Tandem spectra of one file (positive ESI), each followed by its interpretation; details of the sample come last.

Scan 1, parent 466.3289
84.081 10 C5H10N+
155.011 4 C3H8O5P+
294.315 100 C20H40N+
295.319 5
312.326 39 C20H42NO+
448.316 19
466.329 19 C23H49NO6P+ precursor
Assignment: Likely formula C23H48NO6P ([M+H]+, ion C23H49NO6P+). Estimated probability 0.96. Elutes at 422 s.
Candidates for C23H48NO6P [M+H]+, with the chance of each: CCCCCCCCC=CCCCCCCCCNCCOP(=O)(O)OCC(O)CO (in silico) 9%; something else 91%

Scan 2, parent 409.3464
81.070 22 C6H9+
95.085 39 C7H11+
107.086 28 C8H11+
109.101 31 C8H13+
121.101 30 C9H13+
133.101 14 C10H13+
177.164 30 C13H21+
189.164 14 C14H21+
201.164 28 C15H21+
409.346 100 C29H45O+ precursor
Assignment: Ion formula C29H45O+; adduct and structure open. Estimated probability 1.00. Elutes at 419 s.

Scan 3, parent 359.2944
81.070 64 C6H9+
93.070 34 C7H9+
95.086 73 C7H11+
107.086 51 C8H11+
109.101 44 C8H13+
121.101 67 C9H13+
135.117 100 C10H15+
149.132 75 C11H17+
163.148 37 C12H19+
359.294 94 C24H39O2+ precursor
Assignment: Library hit: Lithocholic acid; C24H40O3; [M+H-H2O]+; CC(CCC(=O)O)C1CCC2C3CCC4CC(O)CCC4(C)C3CCC12C. Elutes at 396 s.

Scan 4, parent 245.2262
67.055 13 C5H7+
91.055 28 C7H7+
95.086 28 C7H11+
105.070 14 C8H9+
107.086 13 C8H11+
119.085 50 C9H11+
133.101 49 C10H13+
147.117 26 C11H15+ (C7H14 lost)
161.133 28 C12H17+ (C6H12 lost)
245.227 100 C18H29+ precursor
Assignment: Ion formula C18H29+; adduct and structure open. Estimated probability 1.00. Elutes at 429 s.

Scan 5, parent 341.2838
95.086 15 C7H11+
121.101 13 C9H13+
135.117 15 C10H15+
149.132 12 C11H17+
159.117 12 C12H15+
213.163 17 C16H21+
227.180 11 C17H23+
301.140 15
323.273 71 C24H35+ (H2O lost)
341.284 100 C24H37O+ precursor
Assignment: Ion formula C24H37O+; adduct and structure open. Estimated probability 1.00. Elutes at 405 s.
Candidates, with the chance of each: CC(CCC=O)C1CCC2C3CCC4CC(O)CCC4(C)C3=CCC12C as [M+H-H2O]+ 4%; CC(=O)CCCC1CCC2C3CC=C4CC(O)CCC4(C)C3CCC12C as [M+H-H2O]+ 3%; Lithocholic acid, CC(CCC(=O)O)C1CCC2C3CCC4CC(O)CCC4(C)C3CCC12C as [M+H-2H2O]+ 3%; something else 90%

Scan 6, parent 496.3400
86.097 11 C5H12N+
104.107 96 C5H14NO+
184.073 100 C5H15NO4P+
496.343 7 C24H51NO7P+ precursor
Assignment: Level 3: LPC 16:0 | C24H50NO7P | [M+H]+. The spectrum gives chain length, not branching or attachment site. Elutes at 375 s.

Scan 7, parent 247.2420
81.070 26 C6H9+
93.070 24 C7H9+
95.086 36 C7H11+
107.086 32 C8H11+
109.101 21 C8H13+
121.101 46 C9H13+
135.117 42 C10H15+
149.133 41 C11H17+ (C7H14 lost)
163.148 24 C12H19+ (C6H12 lost)
247.242 100 C18H31+ precursor
Assignment: Ion formula C18H31+; adduct and structure open. Estimated probability 1.00. Elutes at 411 s.

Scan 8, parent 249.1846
81.070 25 C6H9+
93.070 36 C7H9+
95.085 36 C7H11+
107.085 48 C8H11+
121.101 38 C9H13+
133.101 23 C10H13+
135.117 87 C10H15+
189.164 36 C14H21+ (C2H4O2 lost)
213.164 18 C16H21+ (2 H2O lost)
249.184 100 C16H25O2+ precursor
Assignment: Ion formula C16H25O2+; adduct and structure open. Estimated probability 1.00. Elutes at 404 s.

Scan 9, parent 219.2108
81.070 36 C6H9+
93.070 39 C7H9+
95.086 38 C7H11+
107.085 41 C8H11+
109.101 21 C8H13+
121.101 61 C9H13+ (C7H14 lost)
135.117 65 C10H15+ (C6H12 lost)
149.132 38 C11H17+ (C5H10 lost)
163.148 33 C12H19+ (C4H8 lost)
219.211 100 C16H27+ precursor
Assignment: Ion formula C16H27+; adduct and structure open. Estimated probability 1.00. Elutes at 369 s.

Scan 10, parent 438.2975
84.081 13 C5H10N+
266.284 100 C18H36N+
267.288 11
284.294 40 C18H38NO+
285.298 6
364.262 6 C18H39NO4P+ (C3H6O2 lost)
420.287 17 C21H43NO5P+ (H2O lost)
438.297 14 C21H45NO6P+ precursor
Assignment: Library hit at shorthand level: LPE O-16:1 | C21H44NO6P | [M+H]+. Elutes at 382 s.

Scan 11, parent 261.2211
81.070 24 C6H9+
93.070 14 C7H9+
95.085 27 C7H11+
107.085 27 C8H11+
121.101 25 C9H13+
135.117 14 C10H15+
149.133 14 C11H17+
163.149 19 C12H19+ (C6H10O lost)
243.210 41 C18H27+ (H2O lost)
261.220 100 C18H29O+ precursor
Assignment: Ion formula C18H29O+; adduct and structure open. Estimated probability 1.00. Elutes at 447 s.

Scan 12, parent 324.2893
62.060 100 C2H8NO+
67.055 5 C5H7+
81.070 9 C6H9+
95.085 10 C7H11+
109.101 5 C8H13+
306.279 4 C20H36NO+ (H2O lost)
324.290 18 C20H38NO2+ precursor
Assignment: [M+H]+ of NAE 18:2, C20H37NO2. Estimated probability 0.98. Elutes at 418 s.

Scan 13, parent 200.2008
57.070 8 C4H9+
71.086 2 C5H11+
74.060 7 C3H8NO+
74.097 17 C4H12N+
88.076 19 C4H10NO+
100.076 3 C5H10NO+
102.091 11 C5H12NO+ (C7H14 lost)
117.959 16
135.970 3
200.201 100 C12H26NO+ precursor
Assignment: Likely formula C12H25NO ([M+H]+, ion C12H26NO+). Likely class: Fatty Acyls. Estimated probability 1.00. Elutes at 359 s.
Candidates for C12H25NO [M+H]+, with the chance of each: N,N-diethyloctanamide, CCCCCCCC(=O)N(CC)CC 9%; Dodecanamide, CCCCCCCCCCCC(N)=O 7%; something else 84%

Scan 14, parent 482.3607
86.097 12 C5H12N+
104.107 100 C5H14NO+
184.074 15 C5H15NO4P+
482.359 6 C24H53NO6P+ precursor
Assignment: [M+H]+ of LPC O-16:0, C24H52NO6P; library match, given at the level the spectrum supports. Elutes at 386 s.

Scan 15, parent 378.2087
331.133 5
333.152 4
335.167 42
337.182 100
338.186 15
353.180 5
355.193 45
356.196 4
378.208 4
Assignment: No annotation. Elutes at 418 s.

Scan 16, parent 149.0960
79.054 4 C6H7+ (C4H6O lost)
91.054 2 C7H7+ (C3H6O lost)
93.070 14 C7H9+ (C3H4O lost)
105.033 3 C7H5O+ (C3H8 lost)
105.070 6 C8H9+ (C2H4O lost)
119.085 2 C9H11+ (CH2O lost)
121.028 2
121.101 18 C9H13+ (CO lost)
123.080 1 C8H11O+ (C2H2 lost)
149.096 100 C10H13O+ precursor
Assignment: Ion formula C10H13O+; adduct and structure open. Estimated probability 1.00. Elutes at 350 s.

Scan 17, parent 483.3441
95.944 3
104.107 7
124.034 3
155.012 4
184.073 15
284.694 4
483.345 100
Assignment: No confident match or formula. Elutes at 351 s.

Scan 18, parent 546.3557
86.096 17 C5H12N+
104.107 79 C5H14NO+
184.073 100 C5H15NO4P+
Assignment: [M+H]+ of LPC 20:3, C28H52NO7P (rule-based lipid annotation). Elutes at 376 s.

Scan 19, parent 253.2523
57.070 95 C4H9+
67.055 29 C5H7+
71.086 100 C5H11+
81.070 74 C6H9+
95.086 36 C7H11+
97.101 19 C7H13+
109.101 31 C8H13+
123.117 37 C9H15+
141.127 63 C9H17O+
253.252 28 C17H33O+ precursor
Assignment: Ion formula C17H33O+; adduct and structure open. Likely class: Fatty Acyls. Estimated probability 1.00. Elutes at 430 s.

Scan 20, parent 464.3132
67.055 7 C5H7+
70.065 6 C4H8N+
84.081 7 C5H10N+
125.016 6
292.300 100 C20H38N+
293.302 10
310.309 56 C20H40NO+
446.306 22
457.677 6
464.313 11 C23H47NO6P+ precursor
Assignment: [M+H]+ of LPE O-18:2, C23H46NO6P. Estimated probability 0.94. Elutes at 392 s.

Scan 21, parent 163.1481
81.070 46 C6H9+ (C6H10 lost)
93.070 29 C7H9+ (C5H10 lost)
95.086 38 C7H11+ (C5H8 lost)
100.024 19
107.085 69 C8H11+ (C4H8 lost)
113.964 62
121.101 47 C9H13+ (C3H6 lost)
131.974 20
135.117 15 C10H15+ (C2H4 lost)
163.148 100 C12H19+ precursor
Assignment: Ion formula C12H19+; adduct and structure open. Estimated probability 0.99. Elutes at 405 s.

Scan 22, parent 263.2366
67.055 31 C5H7+
81.070 57 C6H9+
93.070 20 C7H9+
95.086 58 C7H11+
107.086 17 C8H11+
109.101 39 C8H13+
121.101 24 C9H13+
135.117 17 C10H15+
245.226 38 C18H29+ (H2O lost)
263.237 100 C18H31O+ precursor
Assignment: Ion formula C18H31O+; adduct and structure open. Estimated probability 1.00. Elutes at 385 s.

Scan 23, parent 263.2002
81.070 33 C6H9+
93.070 39 C7H9+
95.086 29 C7H11+
107.085 41 C8H11+
109.102 30 C8H13+
121.101 46 C9H13+
135.117 43 C10H15+
149.132 72 C11H17+
245.190 24 C17H25O+ (H2O lost)
263.201 100 C17H27O2+ precursor
Assignment: Ion formula C17H27O2+; adduct and structure open. Estimated probability 1.00. Elutes at 404 s.

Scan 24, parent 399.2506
55.055 39 C4H7+
57.070 95 C4H9+ (piece *CCCC)
83.086 45 C6H11+
98.984 8 H4O4P+
101.096 43 C6H13O+ (piece *CCOCCCC)
125.000 5 C2H6O4P+
143.010 17 C2H8O5P+
197.001 5
199.073 100 C6H16O5P+
299.161 32 C12H28O6P+ (piece *OP(=O)(OCCOCCCC)OCCOCCCC)
Assignment: [M+H]+ of C18H39O7P: Tri(butoxyethyl)phosphate, CCCCOCCOP(=O)(OCCOCCCC)OCCOCCCC. Estimated probability 0.97. Elutes at 392 s.
Candidates for C18H39O7P [M+H]+, with the chance of each: Tri(butoxyethyl)phosphate, CCCCOCCOP(=O)(OCCOCCCC)OCCOCCCC 97%; something else 3%

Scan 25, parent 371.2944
81.070 22 C6H9+
95.085 25 C7H11+
115.075 21 C6H11O2+
121.101 19 C9H13+
135.117 37 C10H15+
147.117 29 C11H15+
149.132 30 C11H17+
161.133 49 C12H17+
175.148 20 C13H19+
371.294 100 C25H39O2+ precursor
Assignment: Ion formula C25H39O2+; adduct and structure open. Likely class: Steroids and steroid derivatives. Estimated probability 1.00. Elutes at 362 s.

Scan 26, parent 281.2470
67.054 46 C5H7+
69.070 73 C5H9+
81.070 100 C6H9+
83.086 94 C6H11+
95.086 81 C7H11+
97.101 60 C7H13+
109.101 57 C8H13+
121.101 52 C9H13+
135.117 43 C10H15+
281.247 71 C18H33O2+ precursor
Assignment: Ion formula C18H33O2+; adduct and structure open. Estimated probability 1.00. Elutes at 387 s.

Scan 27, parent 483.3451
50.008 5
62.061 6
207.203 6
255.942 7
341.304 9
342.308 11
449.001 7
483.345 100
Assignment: Not annotated. Elutes at 409 s.

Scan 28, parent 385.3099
81.070 27 C6H9+
95.086 27 C7H11+
107.085 34 C8H11+
109.101 35 C8H13+
121.101 29 C9H13+
135.117 35 C10H15+
147.117 26 C11H15+
149.133 37 C11H17+
215.180 28 C16H23+
385.310 100 C26H41O2+ precursor
Assignment: Ion formula C26H41O2+; adduct and structure open. Likely class: Steroids and steroid derivatives. Estimated probability 1.00. Elutes at 426 s.

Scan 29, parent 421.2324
61.026 2
125.905 3
146.982 43 C2H5NaO4P+
221.054 5 C6H15NaO5P+
238.734 3
304.041 3
321.144 24 C12H27NaO6P+
421.232 100 C18H39NaO7P+ precursor
Assignment: Likely formula C18H39O7P ([M+Na]+, ion C18H39NaO7P+). Likely class: Organic phosphoric acids and derivatives. Estimated probability 0.98. Elutes at 393 s.
Candidates for C18H39O7P [M+Na]+, with the chance of each: Tri(butoxyethyl)phosphate, CCCCOCCOP(=O)(OCCOCCCC)OCCOCCCC 17%; something else 83%

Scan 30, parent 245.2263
81.070 20 C6H9+
95.085 19 C7H11+
119.086 20 C9H11+
121.101 18 C9H13+
133.101 30 C10H13+
147.117 24 C11H15+ (C7H14 lost)
161.132 24 C12H17+ (C6H12 lost)
163.148 15 C12H19+ (C6H10 lost)
175.148 17 C13H19+ (C5H10 lost)
245.226 100 C18H29+ precursor
Assignment: Ion formula C18H29+; adduct and structure open. Estimated probability 1.00. Elutes at 386 s.

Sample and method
Organism: Rattus
Acquired on: Q Exactive
Preparation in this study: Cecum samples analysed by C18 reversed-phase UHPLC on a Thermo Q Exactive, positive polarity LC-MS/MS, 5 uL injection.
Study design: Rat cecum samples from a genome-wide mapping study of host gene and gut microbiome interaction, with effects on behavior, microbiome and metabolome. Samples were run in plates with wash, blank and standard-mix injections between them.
Material: cecum
Method: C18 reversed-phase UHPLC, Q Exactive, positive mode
Title: SEED - Rat Cecum
Tags: SEED, CMI, rat, cecum
MassIVE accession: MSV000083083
